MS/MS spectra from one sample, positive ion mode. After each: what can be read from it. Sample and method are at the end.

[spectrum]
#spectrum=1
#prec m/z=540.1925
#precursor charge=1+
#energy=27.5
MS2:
199.0602 | 63 <C9H11O5+>
181.0496 | 53 <C9H9O4+>
153.0546 | 5 <C8H9O3+>
145.0495 | 5
139.0390 | 100 <C7H7O3+>
127.0395 | 2 <C6H7O3+>
97.0290 | 4 <C5H5O2+>
85.0291 | 12 <C4H5O2+>
69.0343 | 3 <C4H5O+>
55.0187 | 14 <C3H3O+>
ID: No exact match. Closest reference: Perseitol Heptaacetate, CC(=O)OCC(OC(C)=O)C(OC(C)=O)C(OC(C)=O)C(OC(C)=O)C(COC(C)=O)OC(C)=O ([M+NH4]+ 524.1974), shifted by +15.9949 (+O). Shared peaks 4, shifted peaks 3. Formula C21H30O15, [M+NH4]+. Suggests an extra oxygen (hydroxylated or oxidized form). The link is tentative. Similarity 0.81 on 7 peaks.

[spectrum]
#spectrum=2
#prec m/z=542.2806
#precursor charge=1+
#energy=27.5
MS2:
324.1140 | 15
201.1487 | 10 <C11H21O3+>
183.1381 | 36 <C11H19O2+>
165.1275 | 75 <C11H17O+>
147.1168 | 60 <C11H15+>
145.0497 | 12 <C6H9O4+>
123.1171 | 100 <C9H15+>
121.1013 | 19 <C9H13+>
119.0859 | 13 <C9H11+>
107.0859 | 9 <C8H11+>
105.0703 | 22 <C8H9+>
97.0289 | 10 <C5H5O2+>
95.0860 | 11 <C7H11+>
91.0548 | 10 <C7H7+>
85.0291 | 30 <C4H5O2+>
81.0705 | 50 <C6H9+>
69.0343 | 9 <C4H5O+>
67.0550 | 12 <C5H7+>
ID: C23H44NO13+; most likely C23H40O13 as [M+NH4]+. No structure assigned.

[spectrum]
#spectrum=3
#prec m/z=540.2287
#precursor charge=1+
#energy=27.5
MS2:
325.1288 | 4
199.0966 | 100 <C10H15O4+>
181.0860 | 70 <C10H13O3+>
163.0755 | 35 <C10H11O2+>
153.0910 | 12 <C9H13O2+>
137.0962 | 17 <C9H13O+>
135.0806 | 35 <C9H11O+>
117.0704 | 5 <C9H9+>
111.0810 | 6 <C7H11O+>
107.0859 | 8 <C8H11+>
95.0496 | 6 <C6H7O+>
93.0705 | 17 <C7H9+>
91.0550 | 4 <C7H7+>
86.0971 | 4
85.0290 | 9 <C4H5O2+>
81.0706 | 4 <C6H9+>
79.0551 | 5 <C6H7+>
71.0136 | 4 <C3H3O2+>
ID: C22H38NO14+; most likely C22H34O14 as [M+NH4]+. No structure assigned. Class: Prenol lipids.

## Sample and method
Species named by the depositors: Hydrangea macrophylla
Mass spectrometer: Q Exactive
Title: Reference metabolome of Hydrangea macrophylla, several tissues, redundant spectra removed
